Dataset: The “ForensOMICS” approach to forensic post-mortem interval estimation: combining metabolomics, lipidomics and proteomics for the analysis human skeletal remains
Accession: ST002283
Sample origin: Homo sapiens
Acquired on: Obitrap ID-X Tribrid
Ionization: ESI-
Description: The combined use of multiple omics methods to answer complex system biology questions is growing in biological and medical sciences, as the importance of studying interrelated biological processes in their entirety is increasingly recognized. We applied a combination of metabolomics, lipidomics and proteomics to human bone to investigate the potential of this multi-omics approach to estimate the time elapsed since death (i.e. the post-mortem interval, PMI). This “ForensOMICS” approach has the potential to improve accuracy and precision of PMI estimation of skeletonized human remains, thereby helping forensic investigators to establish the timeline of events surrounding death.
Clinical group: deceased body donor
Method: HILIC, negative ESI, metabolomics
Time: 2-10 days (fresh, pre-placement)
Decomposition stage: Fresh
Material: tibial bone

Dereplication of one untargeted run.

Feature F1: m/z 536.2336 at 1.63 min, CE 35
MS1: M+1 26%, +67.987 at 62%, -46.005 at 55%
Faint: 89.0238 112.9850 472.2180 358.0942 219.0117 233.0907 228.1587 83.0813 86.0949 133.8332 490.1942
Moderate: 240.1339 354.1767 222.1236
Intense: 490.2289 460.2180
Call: The ion is C24H34N5O9-.
Annotated peaks: 490.2289 C23H32N5O7- (loss of CH2O2) | 472.2180 C23H30N5O6- (loss of CH2O2 + H2O) | 460.2180 C22H30N5O6- (loss of C2H4O3) | 240.1339 C11H18N3O3- | 222.1236 C11H16N3O2- | 89.0238 C3H5O3-

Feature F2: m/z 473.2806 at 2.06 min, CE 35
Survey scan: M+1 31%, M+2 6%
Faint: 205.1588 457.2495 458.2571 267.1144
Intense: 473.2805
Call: The ion is C28H42O4P-.
Annotated peaks: 473.2805 precursor | 457.2495 C27H38O4P- (loss of CH4) | 267.1144 C14H20O3P- | 205.1588 C14H21O-

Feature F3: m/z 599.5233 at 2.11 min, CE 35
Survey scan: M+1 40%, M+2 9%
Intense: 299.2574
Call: The ion is C36H71O6-.
Annotated peaks: 299.2574 C18H35O3-

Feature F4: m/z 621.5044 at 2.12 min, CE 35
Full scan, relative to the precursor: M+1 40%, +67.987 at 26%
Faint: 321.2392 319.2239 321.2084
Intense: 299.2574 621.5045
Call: The ion is C36H70NaO6-. This ion alone may not settle the call.
Annotated peaks: 621.5045 precursor | 299.2574 C18H35O3-

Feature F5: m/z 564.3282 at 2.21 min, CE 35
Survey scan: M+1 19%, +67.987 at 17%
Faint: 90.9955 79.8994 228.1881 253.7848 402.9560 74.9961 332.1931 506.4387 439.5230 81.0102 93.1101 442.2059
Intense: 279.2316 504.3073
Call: Fragments are those of a lysophosphatidylcholine. Mass fits LPC 18:2, C26H50NO7P, as [M+HCOO]-.
Annotated peaks: 504.3073 C25H47NO7P- (loss of C2H4O2) | 279.2316 C18H31O2-

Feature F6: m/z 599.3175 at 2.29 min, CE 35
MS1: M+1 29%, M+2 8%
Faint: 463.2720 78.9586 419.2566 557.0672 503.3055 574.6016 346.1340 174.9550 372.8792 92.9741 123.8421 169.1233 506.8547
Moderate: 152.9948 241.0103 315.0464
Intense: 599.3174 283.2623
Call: [M-H]- of LPI 18:0, C27H53O12P (rule-based lipid annotation). Branching and the place of the chain on the backbone are not determined.
Annotated peaks: 599.3174 precursor | 463.2720 C26H39O7- (loss of CH13O5P) | 419.2566 C21H40O6P- (loss of C6H12O6) | 283.2623 C18H35O2- | 241.0103 C6H10O8P- | 169.1233 C10H17O2- | 152.9948 C3H6O5P- | 92.9741 CH2O3P- | 78.9586 O3P-

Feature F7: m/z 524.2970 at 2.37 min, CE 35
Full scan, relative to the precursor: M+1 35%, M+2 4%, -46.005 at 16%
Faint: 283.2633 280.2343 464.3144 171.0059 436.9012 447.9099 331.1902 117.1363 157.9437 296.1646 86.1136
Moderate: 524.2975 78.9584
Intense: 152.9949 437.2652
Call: Lipid LPS 18:0 (C24H48NO9P, [M-H]-), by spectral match.
Annotated peaks: 524.2975 precursor | 437.2652 C21H42O7P- (loss of C3H5NO2) | 283.2633 C18H35O2- | 171.0059 C3H8O6P- | 152.9949 C3H6O5P- | 78.9584 O3P-

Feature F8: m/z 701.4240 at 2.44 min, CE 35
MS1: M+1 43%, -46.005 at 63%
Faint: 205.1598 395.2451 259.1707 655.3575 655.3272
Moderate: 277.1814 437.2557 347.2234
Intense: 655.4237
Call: The ion is C40H61O10-.
Annotated peaks: 655.4237 C39H59O8- (loss of CH2O2) | 437.2557 C24H37O7- | 347.2234 C21H31O4- | 277.1814 C17H25O3-

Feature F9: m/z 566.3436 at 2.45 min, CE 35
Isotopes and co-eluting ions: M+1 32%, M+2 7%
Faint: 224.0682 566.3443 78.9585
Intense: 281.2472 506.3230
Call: Fragments are those of a lysophosphatidylcholine. Mass fits LPC 18:1, C26H52NO7P, as [M+HCOO]-.
Annotated peaks: 566.3443 precursor | 506.3230 C25H49NO7P- (loss of C2H4O2) | 281.2472 C18H33O2- | 224.0682 C7H15NO5P-

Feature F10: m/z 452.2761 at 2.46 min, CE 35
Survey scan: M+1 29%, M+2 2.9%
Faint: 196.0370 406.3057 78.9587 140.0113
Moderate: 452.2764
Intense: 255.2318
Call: lysophosphatidylethanolamine; LPE 16:0; C21H44NO7P; [M-H]-.
Annotated peaks: 452.2764 precursor | 255.2318 C16H31O2- (loss of C5H12NO5P) | 196.0370 C5H11NO5P-

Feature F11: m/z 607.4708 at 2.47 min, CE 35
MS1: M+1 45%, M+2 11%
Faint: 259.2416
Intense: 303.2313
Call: The ion is C40H63O4-.
Annotated peaks: 303.2313 C20H31O2- | 259.2416 C19H31-

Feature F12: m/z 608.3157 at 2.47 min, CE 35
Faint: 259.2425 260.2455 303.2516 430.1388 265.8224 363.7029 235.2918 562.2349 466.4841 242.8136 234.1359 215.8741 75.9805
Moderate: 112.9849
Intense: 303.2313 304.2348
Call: The ion is C26H52NNaO11P-. This ion alone may not settle the call.
Annotated peaks: 259.2425 C19H31- | 112.9849 C2H2NaO4-

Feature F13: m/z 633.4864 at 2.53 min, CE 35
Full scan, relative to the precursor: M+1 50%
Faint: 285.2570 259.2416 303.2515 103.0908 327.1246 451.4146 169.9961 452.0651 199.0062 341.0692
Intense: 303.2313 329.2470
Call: The ion is C42H65O4-.
Annotated peaks: 329.2470 C22H33O2- | 303.2313 C20H31O2- | 285.2570 C21H33- | 259.2416 C19H31-

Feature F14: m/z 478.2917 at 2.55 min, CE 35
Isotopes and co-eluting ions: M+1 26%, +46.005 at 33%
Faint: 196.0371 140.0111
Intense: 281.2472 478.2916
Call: Fragments are those of a lysophosphatidylethanolamine. Mass fits LPE 18:1, C23H46NO7P, as [M-H]-.
Annotated peaks: 478.2916 precursor | 281.2472 C18H33O2- (loss of C5H12NO5P) | 196.0371 C5H11NO5P-

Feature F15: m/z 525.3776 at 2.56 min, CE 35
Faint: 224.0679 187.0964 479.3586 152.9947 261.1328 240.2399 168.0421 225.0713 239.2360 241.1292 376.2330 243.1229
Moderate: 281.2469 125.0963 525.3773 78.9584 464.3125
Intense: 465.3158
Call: The ion is C30H53O7-. Likely class: Glycerolipids.
Annotated peaks: 525.3773 precursor | 465.3158 C27H45O6- (loss of C3H8O) | 281.2469 C18H33O2- | 261.1328 C12H21O6- | 187.0964 C9H15O4- | 125.0963 C8H13O-

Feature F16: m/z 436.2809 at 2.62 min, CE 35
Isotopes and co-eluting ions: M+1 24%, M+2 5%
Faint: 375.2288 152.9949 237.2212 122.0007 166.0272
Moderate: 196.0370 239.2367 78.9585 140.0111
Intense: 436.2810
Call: The ion is C21H43NO6P-. Likely class: Glycerophospholipids.
Annotated peaks: 436.2810 precursor | 375.2288 C19H36O5P- (loss of C2H7NO) | 239.2367 C16H31O- (loss of C5H12NO5P) | 237.2212 C16H29O- (loss of C5H14NO5P) | 196.0370 C5H11NO5P- | 152.9949 C3H6O5P- | 140.0111 C2H7NO4P- | 78.9585 O3P-

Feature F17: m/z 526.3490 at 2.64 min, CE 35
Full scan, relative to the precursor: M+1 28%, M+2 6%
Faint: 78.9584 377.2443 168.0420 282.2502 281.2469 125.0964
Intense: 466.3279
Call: C25H53NO8P-; most likely C24H52NO6P as [M+HCOO]-. No structure assigned.
Annotated peaks: 466.3279 C23H49NO6P- (loss of C2H4O2) | 377.2443 C19H38O5P- (loss of C6H15NO3) | 168.0420 C4H11NO4P- | 78.9584 O3P-

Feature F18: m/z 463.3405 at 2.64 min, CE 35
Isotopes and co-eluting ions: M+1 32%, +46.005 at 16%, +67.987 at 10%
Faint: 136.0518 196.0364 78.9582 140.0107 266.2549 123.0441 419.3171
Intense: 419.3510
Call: The ion is C28H47O5-.
Annotated peaks: 419.3510 C27H47O3- (loss of CO2)

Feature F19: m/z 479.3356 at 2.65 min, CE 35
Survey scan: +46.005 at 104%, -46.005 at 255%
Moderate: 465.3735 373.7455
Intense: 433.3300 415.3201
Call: The ion is C28H47O6-.
Annotated peaks: 433.3300 C27H45O4- (loss of CH2O2) | 415.3201 C27H43O3- (loss of CH2O2 + H2O)

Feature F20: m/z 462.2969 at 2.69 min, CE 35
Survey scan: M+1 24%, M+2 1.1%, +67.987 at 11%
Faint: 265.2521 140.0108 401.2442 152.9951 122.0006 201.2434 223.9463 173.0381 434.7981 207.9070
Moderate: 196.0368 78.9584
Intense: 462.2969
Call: The ion is C23H45NO6P-.
Annotated peaks: 462.2969 precursor | 401.2442 C21H38O5P- (loss of C2H7NO) | 265.2521 C18H33O- (loss of C5H12NO5P) | 196.0368 C5H11NO5P- | 152.9951 C3H6O5P- | 140.0108 C2H7NO4P- | 122.0006 C2H5NO3P- | 78.9584 O3P-

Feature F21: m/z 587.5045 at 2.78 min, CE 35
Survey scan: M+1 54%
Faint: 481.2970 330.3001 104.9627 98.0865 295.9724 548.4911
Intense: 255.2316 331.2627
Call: The ion is C38H67O4-. Likely class: Fatty Acyls.
Annotated peaks: 331.2627 C22H35O2- | 255.2316 C16H31O2-

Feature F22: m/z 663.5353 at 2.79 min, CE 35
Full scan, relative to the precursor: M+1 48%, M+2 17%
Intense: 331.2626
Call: The ion is C44H71O4-. Likely class: Fatty Acyls.
Annotated peaks: 331.2626 C22H35O2-

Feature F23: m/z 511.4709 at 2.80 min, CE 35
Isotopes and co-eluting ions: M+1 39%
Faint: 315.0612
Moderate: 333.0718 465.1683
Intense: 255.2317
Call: The ion is C32H63O4-.
Annotated peaks: 255.2317 C16H31O2-

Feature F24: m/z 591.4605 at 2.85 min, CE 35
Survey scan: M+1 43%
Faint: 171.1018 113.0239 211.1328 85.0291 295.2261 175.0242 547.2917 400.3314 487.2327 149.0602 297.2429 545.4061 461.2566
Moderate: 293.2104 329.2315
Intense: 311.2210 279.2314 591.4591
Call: The ion is C36H63O6-.
Annotated peaks: 591.4591 precursor | 329.2315 C18H33O5- | 311.2210 C18H31O4- | 295.2261 C18H31O3- | 293.2104 C18H29O3- | 279.2314 C18H31O2- | 211.1328 C12H19O3- | 175.0242 C6H7O6- | 171.1018 C9H15O3- | 113.0239 C5H5O3- | 85.0291 C4H5O2-

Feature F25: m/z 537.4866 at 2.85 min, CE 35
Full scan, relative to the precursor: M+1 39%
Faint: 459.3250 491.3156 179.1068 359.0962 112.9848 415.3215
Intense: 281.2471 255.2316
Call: The ion is C34H65O4-. Likely class: Fatty Acyls.
Annotated peaks: 281.2471 C18H33O2- | 255.2316 C16H31O2- | 179.1068 C11H15O2-

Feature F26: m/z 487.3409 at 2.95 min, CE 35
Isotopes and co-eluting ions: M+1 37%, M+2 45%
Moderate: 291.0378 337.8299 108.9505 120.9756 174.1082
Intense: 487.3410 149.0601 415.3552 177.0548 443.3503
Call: C30H47O5-; most likely C30H48O5 as [M-H]-. No structure assigned.
Annotated peaks: 487.3410 precursor | 443.3503 C29H47O3- (loss of CO2) | 415.3552 C28H47O2- (loss of C2O3) | 177.0548 C10H9O3- | 149.0601 C9H9O2-

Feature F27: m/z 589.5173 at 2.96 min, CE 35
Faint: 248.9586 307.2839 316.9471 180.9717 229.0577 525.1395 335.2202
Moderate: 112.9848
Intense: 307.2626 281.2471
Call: The ion is C38H69O4-. Likely class: Fatty Acyls.
Annotated peaks: 307.2626 C20H35O2- | 281.2471 C18H33O2-

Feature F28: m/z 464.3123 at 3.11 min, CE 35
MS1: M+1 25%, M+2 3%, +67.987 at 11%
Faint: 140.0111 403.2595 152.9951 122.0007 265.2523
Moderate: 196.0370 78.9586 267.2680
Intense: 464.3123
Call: The ion is C23H47NO6P-. Likely class: Glycerophospholipids.
Annotated peaks: 464.3123 precursor | 403.2595 C21H40O5P- (loss of C2H7NO) | 267.2680 C18H35O- (loss of C5H12NO5P) | 196.0370 C5H11NO5P- | 152.9951 C3H6O5P- | 140.0111 C2H7NO4P- | 122.0007 C2H5NO3P- | 78.9586 O3P-

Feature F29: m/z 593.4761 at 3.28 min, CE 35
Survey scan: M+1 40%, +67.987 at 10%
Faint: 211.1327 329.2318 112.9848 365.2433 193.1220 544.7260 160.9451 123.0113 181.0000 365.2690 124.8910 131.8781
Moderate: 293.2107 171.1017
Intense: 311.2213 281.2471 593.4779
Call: The ion is C36H65O6-.
Annotated peaks: 593.4779 precursor | 329.2318 C18H33O5- | 311.2213 C18H31O4- | 293.2107 C18H29O3- | 281.2471 C18H33O2- | 211.1327 C12H19O3- | 171.1017 C9H15O3-
